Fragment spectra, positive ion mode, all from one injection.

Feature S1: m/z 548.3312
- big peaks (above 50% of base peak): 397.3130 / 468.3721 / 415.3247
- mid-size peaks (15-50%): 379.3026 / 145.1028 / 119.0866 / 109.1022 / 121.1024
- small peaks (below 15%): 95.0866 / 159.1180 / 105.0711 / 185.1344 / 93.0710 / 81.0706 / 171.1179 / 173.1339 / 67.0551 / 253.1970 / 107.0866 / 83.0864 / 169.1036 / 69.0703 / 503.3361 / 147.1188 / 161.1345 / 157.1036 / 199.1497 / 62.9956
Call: Ion formula C27H50NO8S+; adduct and structure open. (p = 1.00). Elutes at 6.1 min.
Peak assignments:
  468.3721 C27H50NO5+ loss of SO3
  415.3247 C24H47O3S+
  397.3130 C24H45O2S+
  199.1497 C15H19+
  173.1339 C13H17+
  171.1179 C13H15+
  169.1036 C10H17S+
  159.1180 C12H15+
  157.1036 C9H17S+
  145.1028 C11H13+
  121.1024 C9H13+
  119.0866 C9H11+
  109.1022 C8H13+
  107.0866 C8H11+
  105.0711 C8H9+
  95.0866 C7H11+
  93.0710 C7H9+
  83.0864 C6H11+
  81.0706 C6H9+
  69.0703 C5H9+
  67.0551 C5H7+

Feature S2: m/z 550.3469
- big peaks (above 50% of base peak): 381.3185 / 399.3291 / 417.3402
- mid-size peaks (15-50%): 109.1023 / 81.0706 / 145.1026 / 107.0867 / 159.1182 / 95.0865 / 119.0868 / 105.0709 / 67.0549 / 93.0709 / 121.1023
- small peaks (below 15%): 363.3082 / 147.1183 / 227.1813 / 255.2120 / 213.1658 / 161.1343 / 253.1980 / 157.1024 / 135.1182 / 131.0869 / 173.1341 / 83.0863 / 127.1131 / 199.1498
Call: 5b-Cyprinol sulfate, CC(CCCC(CO)COS(=O)(=O)O)C1CCC2C3C(O)CC4CC(O)CCC4(C)C3CC(O)C12C or a close isomer (C27H48O8S, [M+NH4]+). Likely class: Steroids and steroid derivatives. (p = 0.91). Elutes at 6.1 min.
Peak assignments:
  417.3402 C24H49O3S+
  399.3291 C24H47O2S+
  381.3185 C24H45OS+
  173.1341 C13H17+
  161.1343 C12H17+
  159.1182 C12H15+
  157.1024 C12H13+
  147.1183 C11H15+
  145.1026 C11H13+
  135.1182 C10H15+
  131.0869 C10H11+
  127.1131 C8H15O+
  121.1023 C9H13+
  119.0868 C9H11+
  109.1023 C8H13+
  107.0867 C8H11+
  105.0709 C8H9+
  95.0865 C7H11+
  93.0709 C7H9+
  83.0863 C6H11+
  81.0706 C6H9+
  67.0549 C5H7+
Ranked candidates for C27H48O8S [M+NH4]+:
  36% 5b-Cyprinol sulfate, CC(CCCC(CO)COS(=O)(=O)O)C1CCC2C3C(O)CC4CC(O)CCC4(C)C3CC(O)C12C
  8% CC(CCCC(C)(O)COS(=O)(=O)O)C1CCC2C3C(O)CC4CC(O)CCC4(C)C3CC(O)C12C
  4% CC(COS(=O)(=O)O)C(O)CCC(C)C1CCC2C3C(O)CC4CC(O)CCC4(C)C3CC(O)C12C
  52% not listed

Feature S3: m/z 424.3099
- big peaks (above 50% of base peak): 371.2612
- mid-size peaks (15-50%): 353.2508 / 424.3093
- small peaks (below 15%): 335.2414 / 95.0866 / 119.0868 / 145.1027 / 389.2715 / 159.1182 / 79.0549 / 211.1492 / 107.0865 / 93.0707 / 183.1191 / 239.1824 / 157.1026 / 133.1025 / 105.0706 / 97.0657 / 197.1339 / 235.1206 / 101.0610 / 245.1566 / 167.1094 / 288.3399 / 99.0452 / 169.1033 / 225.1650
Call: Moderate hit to 3-Dehydrocholic acid, CC(CCC(=O)O)C1CCC2C3C(O)CC4CC(=O)CCC4(C)C3CC(O)C12C; C24H38O5 as [M+NH4]+. The formula is firmer than the structure. Elutes at 6.2 min.
Peak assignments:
  424.3093 C24H42NO5+ (precursor)
  371.2612 C24H35O3+ loss of 2 H2O + NH3
  353.2508 C24H33O2+ loss of H9NO3
  335.2414 C24H31O+ loss of H11NO4
  211.1492 C16H19+
  197.1339 C15H17+
  183.1191 C14H15+
  169.1033 C13H13+
  159.1182 C12H15+
  157.1026 C12H13+
  145.1027 C11H13+
  133.1025 C10H13+
  119.0868 C9H11+
  107.0865 C8H11+
  105.0706 C8H9+
  95.0866 C7H11+
  93.0707 C7H9+
  79.0549 C6H7+

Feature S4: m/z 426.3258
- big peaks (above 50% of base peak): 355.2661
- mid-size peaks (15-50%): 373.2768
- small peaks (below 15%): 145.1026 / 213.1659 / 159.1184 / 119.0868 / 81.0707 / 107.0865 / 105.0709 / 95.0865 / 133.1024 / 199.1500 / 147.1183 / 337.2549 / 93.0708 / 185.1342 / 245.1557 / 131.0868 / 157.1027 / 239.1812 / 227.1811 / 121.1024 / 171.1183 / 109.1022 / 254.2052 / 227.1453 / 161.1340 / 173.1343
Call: cholic acid, CC(CCC(=O)O)C1CCC2C3C(O)CC4CC(O)CCC4(C)C3CC(O)C12C or a close isomer (C24H40O5, [M+NH4]+). Likely class: Steroids and steroid derivatives. (p = 0.97). Elutes at 6.2 min.
Peak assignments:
  373.2768 C24H37O3+ loss of 2 H2O + NH3
  355.2661 C24H35O2+ loss of H9NO3
  337.2549 C24H33O+ loss of H11NO4
  227.1811 C17H23+
  213.1659 C16H21+
  199.1500 C15H19+
  185.1342 C14H17+
  171.1183 C13H15+
  159.1184 C12H15+
  157.1027 C12H13+
  147.1183 C11H15+
  145.1026 C11H13+
  133.1024 C10H13+
  131.0868 C10H11+
  121.1024 C9H13+
  119.0868 C9H11+
  107.0865 C8H11+
  105.0709 C8H9+
  95.0865 C7H11+
  93.0708 C7H9+
  81.0707 C6H9+
Ranked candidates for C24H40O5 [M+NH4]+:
  44% cholic acid, CC(CCC(=O)O)C1CCC2C3C(O)CC4CC(O)CCC4(C)C3CC(O)C12C
  10% Muricholic acid, CC(CCC(=O)O)C1CCC2C3C(O)C(O)C4CC(O)CCC4(C)C3CCC12C
  7% CC(CCC(=O)O)C1C(O)CC2C3C(O)CC4CCCCC4(C)C3CC(O)C21C
  5% CC(CCC(=O)O)C1CC(O)C2C3CCC4CC(O)CCC4(C)C3C(O)CC12C
  4% 1,3,12-Trihydroxycholan-24-oic acid, CC(CCC(=O)O)C1CCC2C3CCC4CC(O)CC(O)C4(C)C3CC(O)C12C
  30% not listed

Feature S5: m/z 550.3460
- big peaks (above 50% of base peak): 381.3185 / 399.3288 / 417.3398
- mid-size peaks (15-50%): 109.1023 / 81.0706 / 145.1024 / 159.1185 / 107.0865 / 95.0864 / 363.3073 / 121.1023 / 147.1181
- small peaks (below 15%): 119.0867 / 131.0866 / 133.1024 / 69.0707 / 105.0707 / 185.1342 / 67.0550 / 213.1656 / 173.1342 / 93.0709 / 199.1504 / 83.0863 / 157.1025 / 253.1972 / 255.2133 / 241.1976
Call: 5b-Cyprinol sulfate, CC(CCCC(CO)COS(=O)(=O)O)C1CCC2C3C(O)CC4CC(O)CCC4(C)C3CC(O)C12C or a close isomer (C27H48O8S, [M+NH4]+). (p = 0.91). Elutes at 6.3 min.
Peak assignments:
  417.3398 C24H49O3S+
  399.3288 C24H47O2S+
  381.3185 C24H45OS+
  363.3073 C24H43S+
  185.1342 C14H17+
  173.1342 C13H17+
  159.1185 C12H15+
  157.1025 C12H13+
  147.1181 C11H15+
  145.1024 C11H13+
  133.1024 C10H13+
  131.0866 C10H11+
  121.1023 C9H13+
  119.0867 C9H11+
  109.1023 C8H13+
  107.0865 C8H11+
  105.0707 C8H9+
  95.0864 C7H11+
  93.0709 C7H9+
  83.0863 C6H11+
  81.0706 C6H9+
  69.0707 C5H9+
  67.0550 C5H7+
Ranked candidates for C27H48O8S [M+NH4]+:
  36% 5b-Cyprinol sulfate, CC(CCCC(CO)COS(=O)(=O)O)C1CCC2C3C(O)CC4CC(O)CCC4(C)C3CC(O)C12C
  8% CC(CCCC(C)(O)COS(=O)(=O)O)C1CCC2C3C(O)CC4CC(O)CCC4(C)C3CC(O)C12C
  4% CC(COS(=O)(=O)O)C(O)CCC(C)C1CCC2C3C(O)CC4CC(O)CCC4(C)C3CC(O)C12C
  52% not listed

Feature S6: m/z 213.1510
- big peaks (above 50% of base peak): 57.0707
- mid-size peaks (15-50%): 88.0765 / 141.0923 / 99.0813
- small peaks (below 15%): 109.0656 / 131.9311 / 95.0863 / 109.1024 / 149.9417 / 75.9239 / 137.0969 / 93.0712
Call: Ion formula C12H21O3+; adduct and structure open. (p = 1.00). Elutes at 6.3 min.
Peak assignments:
  141.0923 C8H13O2+ loss of C4H8O
  137.0969 C9H13O+ loss of C3H8O2
  109.1024 C8H13+
  109.0656 C7H9O+
  99.0813 C6H11O+
  95.0863 C7H11+
  93.0712 C7H9+
  57.0707 C4H9+

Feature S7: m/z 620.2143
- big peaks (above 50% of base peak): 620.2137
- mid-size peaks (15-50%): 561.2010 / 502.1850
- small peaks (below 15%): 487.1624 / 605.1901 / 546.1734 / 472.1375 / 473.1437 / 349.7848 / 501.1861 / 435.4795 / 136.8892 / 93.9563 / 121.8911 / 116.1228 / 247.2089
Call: Not annotated. Elutes at 6.5 min.

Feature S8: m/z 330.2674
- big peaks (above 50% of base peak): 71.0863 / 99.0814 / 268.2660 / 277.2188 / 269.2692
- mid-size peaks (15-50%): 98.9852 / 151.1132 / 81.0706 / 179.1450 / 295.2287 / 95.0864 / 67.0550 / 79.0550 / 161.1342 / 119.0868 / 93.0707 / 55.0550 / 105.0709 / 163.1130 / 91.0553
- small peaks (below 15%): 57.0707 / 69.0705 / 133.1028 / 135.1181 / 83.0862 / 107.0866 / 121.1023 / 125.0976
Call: Ion formula C18H36NO4+; adduct and structure open. (p = 0.99). Elutes at 6.5 min.
Peak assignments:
  295.2287 C18H31O3+ loss of H2O + NH3
  277.2188 C18H29O2+ loss of 2 H2O + NH3
  268.2660 C17H34NO+ loss of CH2O3
  179.1450 C12H19O+
  163.1130 C11H15O+
  161.1342 C12H17+
  151.1132 C10H15O+
  135.1181 C10H15+
  133.1028 C10H13+
  125.0976 C8H13O+
  121.1023 C9H13+
  119.0868 C9H11+
  107.0866 C8H11+
  105.0709 C8H9+
  99.0814 C6H11O+
  95.0864 C7H11+
  93.0707 C7H9+
  91.0553 C7H7+
  83.0862 C6H11+
  81.0706 C6H9+
  79.0550 C6H7+
  71.0863 C5H11+
  69.0705 C5H9+
  67.0550 C5H7+
  57.0707 C4H9+
  55.0550 C4H7+

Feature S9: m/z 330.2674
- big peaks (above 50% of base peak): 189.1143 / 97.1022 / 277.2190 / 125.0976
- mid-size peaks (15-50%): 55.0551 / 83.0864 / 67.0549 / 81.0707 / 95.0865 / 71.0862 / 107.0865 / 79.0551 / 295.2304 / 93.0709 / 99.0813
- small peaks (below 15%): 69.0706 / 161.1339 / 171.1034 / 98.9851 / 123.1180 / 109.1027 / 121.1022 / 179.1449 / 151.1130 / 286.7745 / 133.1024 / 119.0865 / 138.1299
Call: C18H36NO4+; most likely C18H32O4 as [M+NH4]+. No structure assigned. Likely class: Fatty Acyls. (p = 0.96). Elutes at 6.6 min.
Peak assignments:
  295.2304 C18H31O3+ loss of H2O + NH3
  277.2190 C18H29O2+ loss of 2 H2O + NH3
  189.1143 C9H17O4+
  179.1449 C12H19O+
  171.1034 C9H15O3+
  161.1339 C12H17+
  151.1130 C10H15O+
  133.1024 C10H13+
  125.0976 C8H13O+
  123.1180 C9H15+
  121.1022 C9H13+
  119.0865 C9H11+
  109.1027 C8H13+
  107.0865 C8H11+
  99.0813 C6H11O+
  97.1022 C7H13+
  95.0865 C7H11+
  93.0709 C7H9+
  83.0864 C6H11+
  81.0707 C6H9+
  79.0551 C6H7+
  71.0862 C5H11+
  69.0706 C5H9+
  67.0549 C5H7+
  55.0551 C4H7+

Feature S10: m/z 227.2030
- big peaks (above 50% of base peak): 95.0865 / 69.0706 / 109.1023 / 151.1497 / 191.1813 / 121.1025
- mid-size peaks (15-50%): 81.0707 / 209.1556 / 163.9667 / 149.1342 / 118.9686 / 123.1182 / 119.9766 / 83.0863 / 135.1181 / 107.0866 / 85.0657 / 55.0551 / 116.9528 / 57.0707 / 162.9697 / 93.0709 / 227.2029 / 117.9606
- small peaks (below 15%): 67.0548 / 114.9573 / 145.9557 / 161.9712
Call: C14H27O2+; most likely C14H26O2 as [M+H]+. No structure assigned. (p = 0.91). Elutes at 6.9 min.
Peak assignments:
  227.2029 C14H27O2+ (precursor)
  191.1813 C14H23+ loss of 2 H2O
  151.1497 C11H19+ loss of C3H8O2
  149.1342 C11H17+ loss of C3H10O2
  123.1182 C9H15+
  121.1025 C9H13+
  109.1023 C8H13+
  107.0866 C8H11+
  95.0865 C7H11+
  93.0709 C7H9+
  85.0657 C5H9O+
  83.0863 C6H11+
  81.0707 C6H9+
  69.0706 C5H9+
  67.0548 C5H7+
  57.0707 C4H9+
  55.0551 C4H7+

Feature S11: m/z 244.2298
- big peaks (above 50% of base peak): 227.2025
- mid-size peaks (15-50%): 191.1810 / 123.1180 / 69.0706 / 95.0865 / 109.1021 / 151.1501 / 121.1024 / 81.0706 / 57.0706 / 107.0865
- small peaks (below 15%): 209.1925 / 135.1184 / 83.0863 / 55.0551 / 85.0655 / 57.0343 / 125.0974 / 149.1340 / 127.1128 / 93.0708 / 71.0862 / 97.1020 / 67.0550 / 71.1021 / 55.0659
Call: Best ion formula, uncertain: C14H30NO2+. This ion alone may not settle the call. (p = 0.73). Elutes at 7.0 min.
Peak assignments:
  227.2025 C14H27O2+ loss of NH3
  209.1925 C14H25O+ loss of H2O + NH3
  191.1810 C14H23+ loss of 2 H2O + NH3
  151.1501 C11H19+ loss of C3H11NO2
  149.1340 C11H17+ loss of C3H13NO2
  127.1128 C8H15O+
  125.0974 C8H13O+
  123.1180 C9H15+
  121.1024 C9H13+
  109.1021 C8H13+
  107.0865 C8H11+
  97.1020 C7H13+
  95.0865 C7H11+
  93.0708 C7H9+
  85.0655 C5H9O+
  83.0863 C6H11+
  81.0706 C6H9+
  71.0862 C5H11+
  69.0706 C5H9+
  67.0550 C5H7+
  57.0706 C4H9+
  57.0343 C3H5O+
  55.0551 C4H7+

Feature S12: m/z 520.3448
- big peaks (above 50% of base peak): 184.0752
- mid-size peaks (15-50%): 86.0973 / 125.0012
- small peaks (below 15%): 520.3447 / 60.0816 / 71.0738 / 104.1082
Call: [M+H]+ of LPC 18:2, C26H50NO7P; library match, given at the level the spectrum supports. Double-bond position and branching are not determined. Elutes at 7.3 min.
Peak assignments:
  520.3447 C26H51NO7P+ (precursor)
  125.0012 C2H6O4P+
  104.1082 C5H14NO+
  86.0973 C5H12N+

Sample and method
Organism: Mus musculus
Instrument: Q Exactive
Project: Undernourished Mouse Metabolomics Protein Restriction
